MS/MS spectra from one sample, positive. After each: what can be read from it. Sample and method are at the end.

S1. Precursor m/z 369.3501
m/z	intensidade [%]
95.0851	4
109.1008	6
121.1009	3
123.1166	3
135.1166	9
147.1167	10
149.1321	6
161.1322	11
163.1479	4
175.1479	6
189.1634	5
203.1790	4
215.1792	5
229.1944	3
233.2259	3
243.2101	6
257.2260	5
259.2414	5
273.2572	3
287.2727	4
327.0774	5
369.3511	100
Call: Composition C27H45+; not identified further. Elutes at 1538 s.
Annotated peaks: 369.3511 C27H45+ (precursor) | 287.2727 C21H35+ (C6H10 lost) | 273.2572 C20H33+ (C7H12 lost) | 259.2414 C19H31+ (C8H14 lost) | 257.2260 C19H29+ (C8H16 lost) | 243.2101 C18H27+ (C9H18 lost) | 233.2259 C17H29+ (C10H16 lost) | 229.1944 C17H25+ (C10H20 lost) | 215.1792 C16H23+ (C11H22 lost) | 203.1790 C15H23+ (C12H22 lost) | 189.1634 C14H21+ (C13H24 lost) | 175.1479 C13H19+ (C14H26 lost) | 163.1479 C12H19+ | 161.1322 C12H17+ | 149.1321 C11H17+ | 147.1167 C11H15+ | 135.1166 C10H15+ | 123.1166 C9H15+ | 121.1009 C9H13+ | 109.1008 C8H13+ | 95.0851 C7H11+

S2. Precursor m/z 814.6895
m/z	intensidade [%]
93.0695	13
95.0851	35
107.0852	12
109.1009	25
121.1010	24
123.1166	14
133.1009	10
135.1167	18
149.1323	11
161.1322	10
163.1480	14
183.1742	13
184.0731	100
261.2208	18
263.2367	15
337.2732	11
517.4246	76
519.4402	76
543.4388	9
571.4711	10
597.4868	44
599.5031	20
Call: Lipid: TG 48:5 (C51H88O6, [M+NH4]+). Only the total of carbons and double bonds is known. Elutes at 1545 s.
Annotated peaks: 599.5031 C39H67O4+ | 597.4868 C39H65O4+ | 571.4711 C37H63O4+ | 543.4388 C35H59O4+ | 519.4402 C33H59O4+ | 517.4246 C33H57O4+ | 337.2732 C21H37O3+ | 263.2367 C18H31O+ | 261.2208 C18H29O+ | 183.1742 C12H23O+ | 163.1480 C12H19+ | 161.1322 C12H17+ | 149.1323 C11H17+ | 135.1167 C10H15+ | 133.1009 C10H13+ | 123.1166 C9H15+ | 121.1010 C9H13+ | 109.1009 C8H13+ | 107.0852 C8H11+ | 95.0851 C7H11+ | 93.0695 C7H9+

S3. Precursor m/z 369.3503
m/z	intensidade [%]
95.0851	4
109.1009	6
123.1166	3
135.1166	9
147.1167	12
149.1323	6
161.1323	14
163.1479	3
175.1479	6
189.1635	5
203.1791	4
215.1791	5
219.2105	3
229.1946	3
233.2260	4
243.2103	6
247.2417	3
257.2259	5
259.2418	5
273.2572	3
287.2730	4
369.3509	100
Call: Composition C27H45+; not identified further. Likely class: Steroids and steroid derivatives. Elutes at 1547 s.
Annotated peaks: 369.3509 C27H45+ (precursor) | 287.2730 C21H35+ (C6H10 lost) | 273.2572 C20H33+ (C7H12 lost) | 259.2418 C19H31+ (C8H14 lost) | 257.2259 C19H29+ (C8H16 lost) | 247.2417 C18H31+ (C9H14 lost) | 243.2103 C18H27+ (C9H18 lost) | 233.2260 C17H29+ (C10H16 lost) | 229.1946 C17H25+ (C10H20 lost) | 219.2105 C16H27+ (C11H18 lost) | 215.1791 C16H23+ (C11H22 lost) | 203.1791 C15H23+ (C12H22 lost) | 189.1635 C14H21+ (C13H24 lost) | 175.1479 C13H19+ (C14H26 lost) | 163.1479 C12H19+ | 161.1323 C12H17+ | 149.1323 C11H17+ | 147.1167 C11H15+ | 135.1166 C10H15+ | 123.1166 C9H15+ | 109.1009 C8H13+ | 95.0851 C7H11+

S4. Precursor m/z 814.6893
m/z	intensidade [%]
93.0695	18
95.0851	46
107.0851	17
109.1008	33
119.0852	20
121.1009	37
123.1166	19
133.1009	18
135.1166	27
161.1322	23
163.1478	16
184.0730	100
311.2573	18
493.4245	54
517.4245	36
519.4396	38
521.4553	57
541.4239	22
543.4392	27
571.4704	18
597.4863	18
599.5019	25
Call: Lipid: TG 48:5 (C51H88O6, [M+NH4]+). Elutes at 1555 s.
Annotated peaks: 599.5019 C39H67O4+ | 597.4863 C39H65O4+ | 571.4704 C37H63O4+ | 543.4392 C35H59O4+ | 541.4239 C35H57O4+ | 521.4553 C33H61O4+ | 519.4396 C33H59O4+ | 517.4245 C33H57O4+ | 493.4245 C31H57O4+ | 311.2573 C19H35O3+ | 163.1478 C12H19+ | 161.1322 C12H17+ | 135.1166 C10H15+ | 133.1009 C10H13+ | 123.1166 C9H15+ | 121.1009 C9H13+ | 119.0852 C9H11+ | 109.1008 C8H13+ | 107.0851 C8H11+ | 95.0851 C7H11+ | 93.0695 C7H9+

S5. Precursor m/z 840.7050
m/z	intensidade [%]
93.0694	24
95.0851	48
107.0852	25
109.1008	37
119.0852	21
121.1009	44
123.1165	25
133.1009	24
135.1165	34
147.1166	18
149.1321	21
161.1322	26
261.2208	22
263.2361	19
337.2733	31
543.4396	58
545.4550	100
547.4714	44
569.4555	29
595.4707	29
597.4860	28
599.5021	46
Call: Lipid: TG 50:6 (C53H90O6, [M+NH4]+). Sum composition; the individual chains are not resolved. Elutes at 1556 s.
Annotated peaks: 599.5021 C39H67O4+ | 597.4860 C39H65O4+ | 595.4707 C39H63O4+ | 569.4555 C37H61O4+ | 547.4714 C35H63O4+ | 545.4550 C35H61O4+ | 543.4396 C35H59O4+ | 337.2733 C21H37O3+ | 263.2361 C18H31O+ | 261.2208 C18H29O+ | 161.1322 C12H17+ | 149.1321 C11H17+ | 147.1166 C11H15+ | 135.1165 C10H15+ | 133.1009 C10H13+ | 123.1165 C9H15+ | 121.1009 C9H13+ | 119.0852 C9H11+ | 109.1008 C8H13+ | 107.0852 C8H11+ | 95.0851 C7H11+ | 93.0694 C7H9+

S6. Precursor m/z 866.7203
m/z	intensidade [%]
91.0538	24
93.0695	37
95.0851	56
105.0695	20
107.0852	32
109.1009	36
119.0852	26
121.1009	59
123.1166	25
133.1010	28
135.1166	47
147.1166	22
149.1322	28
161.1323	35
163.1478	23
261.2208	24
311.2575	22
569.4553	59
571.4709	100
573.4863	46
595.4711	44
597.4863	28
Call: [M+NH4]+ of TG 52:7, C55H92O6 (rule-based lipid annotation). Only the total of carbons and double bonds is known. Elutes at 1560 s.
Annotated peaks: 597.4863 C39H65O4+ | 595.4711 C39H63O4+ | 573.4863 C37H65O4+ | 571.4709 C37H63O4+ | 569.4553 C37H61O4+ | 311.2575 C19H35O3+ | 261.2208 C18H29O+ | 163.1478 C12H19+ | 161.1323 C12H17+ | 149.1322 C11H17+ | 147.1166 C11H15+ | 135.1166 C10H15+ | 133.1010 C10H13+ | 123.1166 C9H15+ | 121.1009 C9H13+ | 119.0852 C9H11+ | 109.1009 C8H13+ | 107.0852 C8H11+ | 105.0695 C8H9+ | 95.0851 C7H11+ | 93.0695 C7H9+ | 91.0538 C7H7+

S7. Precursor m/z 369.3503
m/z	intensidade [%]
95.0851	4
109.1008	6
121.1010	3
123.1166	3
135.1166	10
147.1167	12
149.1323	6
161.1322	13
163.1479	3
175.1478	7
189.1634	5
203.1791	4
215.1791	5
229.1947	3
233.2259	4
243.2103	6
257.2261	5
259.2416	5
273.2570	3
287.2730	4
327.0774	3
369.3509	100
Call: Composition C27H45+; not identified further. Elutes at 1564 s.
Annotated peaks: 369.3509 C27H45+ (precursor) | 287.2730 C21H35+ (C6H10 lost) | 273.2570 C20H33+ (C7H12 lost) | 259.2416 C19H31+ (C8H14 lost) | 257.2261 C19H29+ (C8H16 lost) | 243.2103 C18H27+ (C9H18 lost) | 233.2259 C17H29+ (C10H16 lost) | 229.1947 C17H25+ (C10H20 lost) | 215.1791 C16H23+ (C11H22 lost) | 203.1791 C15H23+ (C12H22 lost) | 189.1634 C14H21+ (C13H24 lost) | 175.1478 C13H19+ (C14H26 lost) | 163.1479 C12H19+ | 161.1322 C12H17+ | 149.1323 C11H17+ | 147.1167 C11H15+ | 135.1166 C10H15+ | 123.1166 C9H15+ | 121.1010 C9H13+ | 109.1008 C8H13+ | 95.0851 C7H11+

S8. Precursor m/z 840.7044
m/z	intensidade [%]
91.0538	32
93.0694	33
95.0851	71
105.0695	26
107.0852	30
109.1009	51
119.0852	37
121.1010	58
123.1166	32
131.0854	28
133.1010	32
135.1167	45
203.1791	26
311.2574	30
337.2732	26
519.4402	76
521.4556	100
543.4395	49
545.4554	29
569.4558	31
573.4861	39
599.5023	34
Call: triacylglycerol; TG 50:6; C53H90O6; [M+NH4]+. Sum composition; the individual chains are not resolved. Elutes at 1567 s.
Annotated peaks: 599.5023 C39H67O4+ | 573.4861 C37H65O4+ | 569.4558 C37H61O4+ | 545.4554 C35H61O4+ | 543.4395 C35H59O4+ | 521.4556 C33H61O4+ | 519.4402 C33H59O4+ | 337.2732 C21H37O3+ | 311.2574 C19H35O3+ | 203.1791 C15H23+ | 135.1167 C10H15+ | 133.1010 C10H13+ | 131.0854 C10H11+ | 123.1166 C9H15+ | 121.1010 C9H13+ | 119.0852 C9H11+ | 109.1009 C8H13+ | 107.0852 C8H11+ | 105.0695 C8H9+ | 95.0851 C7H11+ | 93.0694 C7H9+ | 91.0538 C7H7+

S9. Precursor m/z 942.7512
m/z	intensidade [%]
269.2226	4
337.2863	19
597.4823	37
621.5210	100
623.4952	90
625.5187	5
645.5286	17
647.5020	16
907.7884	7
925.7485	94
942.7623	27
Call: Composition C61H100NO6+; not identified further. Elutes at 1571 s.
Annotated peaks: 942.7623 C61H100NO6+ (precursor) | 925.7485 C61H99NO5+• | 647.5020 C43H67O4+ | 645.5286 C40H71NO5+• | 625.5187 C41H69O4+ | 621.5210 C42H69O3+

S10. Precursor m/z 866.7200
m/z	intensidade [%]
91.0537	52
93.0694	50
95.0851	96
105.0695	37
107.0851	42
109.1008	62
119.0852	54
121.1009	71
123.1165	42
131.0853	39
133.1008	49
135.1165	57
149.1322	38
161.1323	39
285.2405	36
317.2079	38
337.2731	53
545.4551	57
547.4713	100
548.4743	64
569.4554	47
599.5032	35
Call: [M+NH4]+ of TG 52:7, C55H92O6 (rule-based lipid annotation). Only the total of carbons and double bonds is known. Elutes at 1572 s.
Annotated peaks: 599.5032 C39H67O4+ | 569.4554 C37H61O4+ | 547.4713 C35H63O4+ | 545.4551 C35H61O4+ | 337.2731 C21H37O3+ | 285.2405 C17H33O3+ | 161.1323 C12H17+ | 149.1322 C11H17+ | 135.1165 C10H15+ | 133.1008 C10H13+ | 131.0853 C10H11+ | 123.1165 C9H15+ | 121.1009 C9H13+ | 119.0852 C9H11+ | 109.1008 C8H13+ | 107.0851 C8H11+ | 105.0695 C8H9+ | 95.0851 C7H11+ | 93.0694 C7H9+ | 91.0537 C7H7+

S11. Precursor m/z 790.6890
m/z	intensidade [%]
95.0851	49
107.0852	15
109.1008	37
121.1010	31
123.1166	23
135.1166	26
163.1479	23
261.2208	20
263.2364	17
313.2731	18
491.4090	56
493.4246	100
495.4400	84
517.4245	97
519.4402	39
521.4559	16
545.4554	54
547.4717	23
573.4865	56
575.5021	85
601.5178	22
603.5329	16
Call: Lipid: TG 46:3 (C49H88O6, [M+NH4]+). Elutes at 1576 s.
Annotated peaks: 603.5329 C39H71O4+ (C10H21NO2 lost) | 601.5178 C39H69O4+ (C10H23NO2 lost) | 575.5021 C37H67O4+ | 573.4865 C37H65O4+ | 547.4717 C35H63O4+ | 545.4554 C35H61O4+ | 521.4559 C33H61O4+ | 519.4402 C33H59O4+ | 517.4245 C33H57O4+ | 495.4400 C31H59O4+ | 493.4246 C31H57O4+ | 491.4090 C31H55O4+ | 313.2731 C19H37O3+ | 263.2364 C18H31O+ | 261.2208 C18H29O+ | 163.1479 C12H19+ | 135.1166 C10H15+ | 123.1166 C9H15+ | 121.1010 C9H13+ | 109.1008 C8H13+ | 107.0852 C8H11+ | 95.0851 C7H11+

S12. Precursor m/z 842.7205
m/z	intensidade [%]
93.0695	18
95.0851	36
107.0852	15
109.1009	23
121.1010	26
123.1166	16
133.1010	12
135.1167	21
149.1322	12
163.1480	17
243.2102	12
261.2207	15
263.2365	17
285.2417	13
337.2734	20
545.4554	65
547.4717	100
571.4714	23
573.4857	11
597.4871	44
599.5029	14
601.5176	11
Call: Level 3: TG 50:5 | C53H92O6 | [M+NH4]+. Sum composition; the individual chains are not resolved. Elutes at 1587 s.
Annotated peaks: 601.5176 C39H69O4+ | 599.5029 C39H67O4+ | 597.4871 C39H65O4+ | 573.4857 C37H65O4+ | 571.4714 C37H63O4+ | 547.4717 C35H63O4+ | 545.4554 C35H61O4+ | 337.2734 C21H37O3+ | 285.2417 C17H33O3+ | 263.2365 C18H31O+ | 261.2207 C18H29O+ | 243.2102 C18H27+ | 163.1480 C12H19+ | 149.1322 C11H17+ | 135.1167 C10H15+ | 133.1010 C10H13+ | 123.1166 C9H15+ | 121.1010 C9H13+ | 109.1009 C8H13+ | 107.0852 C8H11+ | 95.0851 C7H11+ | 93.0695 C7H9+

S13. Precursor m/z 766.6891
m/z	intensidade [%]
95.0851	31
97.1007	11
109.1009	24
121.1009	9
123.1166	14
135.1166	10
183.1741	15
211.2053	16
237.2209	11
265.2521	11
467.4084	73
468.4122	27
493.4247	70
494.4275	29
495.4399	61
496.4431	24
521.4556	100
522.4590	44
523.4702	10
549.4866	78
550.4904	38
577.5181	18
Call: triacylglycerol; TG 44:1; C47H88O6; [M+NH4]+. Sum composition; the individual chains are not resolved. Elutes at 1595 s.
Annotated peaks: 577.5181 C37H69O4+ (C10H23NO2 lost) | 549.4866 C35H65O4+ | 523.4702 C33H63O4+ | 521.4556 C33H61O4+ | 495.4399 C31H59O4+ | 493.4247 C31H57O4+ | 467.4084 C29H55O4+ | 265.2521 C18H33O+ | 237.2209 C16H29O+ | 211.2053 C14H27O+ | 183.1741 C12H23O+ | 135.1166 C10H15+ | 123.1166 C9H15+ | 121.1009 C9H13+ | 109.1009 C8H13+ | 97.1007 C7H13+ | 95.0851 C7H11+

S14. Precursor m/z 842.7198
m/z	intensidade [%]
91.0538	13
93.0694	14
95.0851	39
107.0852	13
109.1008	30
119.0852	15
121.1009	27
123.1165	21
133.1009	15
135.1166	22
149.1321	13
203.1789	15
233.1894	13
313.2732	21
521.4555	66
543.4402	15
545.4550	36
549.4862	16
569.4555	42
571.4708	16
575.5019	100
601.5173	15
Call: triacylglycerol; TG 50:5; C53H92O6; [M+NH4]+. Only the total of carbons and double bonds is known. Elutes at 1599 s.
Annotated peaks: 601.5173 C39H69O4+ | 575.5019 C37H67O4+ | 571.4708 C37H63O4+ | 569.4555 C37H61O4+ | 549.4862 C35H65O4+ | 545.4550 C35H61O4+ | 543.4402 C35H59O4+ | 521.4555 C33H61O4+ | 313.2732 C19H37O3+ | 233.1894 C16H25O+ | 203.1789 C15H23+ | 149.1321 C11H17+ | 135.1166 C10H15+ | 133.1009 C10H13+ | 123.1165 C9H15+ | 121.1009 C9H13+ | 119.0852 C9H11+ | 109.1008 C8H13+ | 107.0852 C8H11+ | 95.0851 C7H11+ | 93.0694 C7H9+ | 91.0538 C7H7+

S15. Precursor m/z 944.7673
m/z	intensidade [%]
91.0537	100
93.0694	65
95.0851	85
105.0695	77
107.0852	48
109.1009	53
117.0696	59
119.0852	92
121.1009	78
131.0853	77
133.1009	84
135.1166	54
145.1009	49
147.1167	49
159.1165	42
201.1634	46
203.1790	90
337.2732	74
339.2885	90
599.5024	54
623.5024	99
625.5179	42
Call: triacylglycerol; TG 58:10; C61H98O6; [M+NH4]+. Sum composition; the individual chains are not resolved. Elutes at 1601 s.
Annotated peaks: 625.5179 C41H69O4+ | 623.5024 C41H67O4+ | 599.5024 C39H67O4+ | 339.2885 C21H39O3+ | 337.2732 C21H37O3+ | 203.1790 C15H23+ | 201.1634 C15H21+ | 159.1165 C12H15+ | 147.1167 C11H15+ | 145.1009 C11H13+ | 135.1166 C10H15+ | 133.1009 C10H13+ | 131.0853 C10H11+ | 121.1009 C9H13+ | 119.0852 C9H11+ | 117.0696 C9H9+ | 109.1009 C8H13+ | 107.0852 C8H11+ | 105.0695 C8H9+ | 95.0851 C7H11+ | 93.0694 C7H9+ | 91.0537 C7H7+

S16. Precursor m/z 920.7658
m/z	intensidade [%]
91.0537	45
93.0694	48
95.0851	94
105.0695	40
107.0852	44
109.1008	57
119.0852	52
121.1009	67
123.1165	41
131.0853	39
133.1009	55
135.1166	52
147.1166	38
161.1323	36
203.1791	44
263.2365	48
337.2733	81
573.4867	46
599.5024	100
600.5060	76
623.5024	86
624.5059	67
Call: [M+NH4]+ of TG 56:8, C59H98O6 (rule-based lipid annotation). Sum composition; the individual chains are not resolved. Elutes at 1601 s.
Annotated peaks: 623.5024 C41H67O4+ | 599.5024 C39H67O4+ | 573.4867 C37H65O4+ | 337.2733 C21H37O3+ | 263.2365 C18H31O+ | 203.1791 C15H23+ | 161.1323 C12H17+ | 147.1166 C11H15+ | 135.1166 C10H15+ | 133.1009 C10H13+ | 131.0853 C10H11+ | 123.1165 C9H15+ | 121.1009 C9H13+ | 119.0852 C9H11+ | 109.1008 C8H13+ | 107.0852 C8H11+ | 105.0695 C8H9+ | 95.0851 C7H11+ | 93.0694 C7H9+ | 91.0537 C7H7+

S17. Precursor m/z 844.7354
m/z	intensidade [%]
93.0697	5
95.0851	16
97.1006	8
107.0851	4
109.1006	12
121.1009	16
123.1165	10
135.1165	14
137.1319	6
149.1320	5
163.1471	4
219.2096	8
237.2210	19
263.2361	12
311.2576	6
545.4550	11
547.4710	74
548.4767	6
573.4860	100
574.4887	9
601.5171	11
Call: Lipid: TG 50:4 (C53H94O6, [M+NH4]+). Only the total of carbons and double bonds is known. Elutes at 1602 s.
Annotated peaks: 601.5171 C39H69O4+ | 573.4860 C37H65O4+ | 547.4710 C35H63O4+ | 545.4550 C35H61O4+ | 311.2576 C19H35O3+ | 263.2361 C18H31O+ | 237.2210 C16H29O+ | 219.2096 C16H27+ | 163.1471 C12H19+ | 149.1320 C11H17+ | 137.1319 C10H17+ | 135.1165 C10H15+ | 123.1165 C9H15+ | 121.1009 C9H13+ | 109.1006 C8H13+ | 107.0851 C8H11+ | 97.1006 C7H13+ | 95.0851 C7H11+ | 93.0697 C7H9+

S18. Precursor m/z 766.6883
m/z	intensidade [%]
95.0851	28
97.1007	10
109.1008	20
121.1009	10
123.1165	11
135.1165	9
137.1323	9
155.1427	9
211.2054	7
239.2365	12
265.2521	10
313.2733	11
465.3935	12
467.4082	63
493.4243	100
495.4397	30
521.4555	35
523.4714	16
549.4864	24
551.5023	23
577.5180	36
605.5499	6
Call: triacylglycerol; TG 44:1; C47H88O6; [M+NH4]+. Elutes at 1606 s.
Annotated peaks: 605.5499 C39H73O4+ (C8H19NO2 lost) | 577.5180 C37H69O4+ (C10H23NO2 lost) | 551.5023 C35H67O4+ | 549.4864 C35H65O4+ | 523.4714 C33H63O4+ | 521.4555 C33H61O4+ | 495.4397 C31H59O4+ | 493.4243 C31H57O4+ | 467.4082 C29H55O4+ | 465.3935 C29H53O4+ | 313.2733 C19H37O3+ | 265.2521 C18H33O+ | 239.2365 C16H31O+ | 211.2054 C14H27O+ | 155.1427 C10H19O+ | 137.1323 C10H17+ | 135.1165 C10H15+ | 123.1165 C9H15+ | 121.1009 C9H13+ | 109.1008 C8H13+ | 97.1007 C7H13+ | 95.0851 C7H11+

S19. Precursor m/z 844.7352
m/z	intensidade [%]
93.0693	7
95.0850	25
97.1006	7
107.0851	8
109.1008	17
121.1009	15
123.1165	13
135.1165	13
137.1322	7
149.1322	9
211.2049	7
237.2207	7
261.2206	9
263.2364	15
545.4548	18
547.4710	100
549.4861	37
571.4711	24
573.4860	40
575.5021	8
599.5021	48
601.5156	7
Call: triacylglycerol; TG 50:4; C53H94O6; [M+NH4]+. Elutes at 1611 s.
Annotated peaks: 601.5156 C39H69O4+ | 599.5021 C39H67O4+ | 575.5021 C37H67O4+ | 573.4860 C37H65O4+ | 571.4711 C37H63O4+ | 549.4861 C35H65O4+ | 547.4710 C35H63O4+ | 545.4548 C35H61O4+ | 263.2364 C18H31O+ | 261.2206 C18H29O+ | 237.2207 C16H29O+ | 211.2049 C14H27O+ | 149.1322 C11H17+ | 137.1322 C10H17+ | 135.1165 C10H15+ | 123.1165 C9H15+ | 121.1009 C9H13+ | 109.1008 C8H13+ | 107.0851 C8H11+ | 97.1006 C7H13+ | 95.0850 C7H11+ | 93.0693 C7H9+

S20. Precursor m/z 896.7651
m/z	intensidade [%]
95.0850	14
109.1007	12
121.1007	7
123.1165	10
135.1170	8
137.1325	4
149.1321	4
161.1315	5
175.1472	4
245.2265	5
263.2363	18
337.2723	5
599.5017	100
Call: triacylglycerol; TG 54:6; C57H98O6; [M+NH4]+. Sum composition; the individual chains are not resolved. Elutes at 1612 s.
Annotated peaks: 599.5017 C39H67O4+ | 337.2723 C21H37O3+ | 263.2363 C18H31O+ | 245.2265 C18H29+ | 175.1472 C13H19+ | 161.1315 C12H17+ | 149.1321 C11H17+ | 137.1325 C10H17+ | 135.1170 C10H15+ | 123.1165 C9H15+ | 121.1007 C9H13+ | 109.1007 C8H13+ | 95.0850 C7H11+

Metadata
MS platform: LTQ Velos ETD
Study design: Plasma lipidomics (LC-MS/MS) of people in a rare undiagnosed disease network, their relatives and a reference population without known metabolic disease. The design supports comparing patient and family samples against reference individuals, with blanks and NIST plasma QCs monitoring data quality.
Method: LC-MS/MS lipidomics positive mode
Run type: pooled QC
Data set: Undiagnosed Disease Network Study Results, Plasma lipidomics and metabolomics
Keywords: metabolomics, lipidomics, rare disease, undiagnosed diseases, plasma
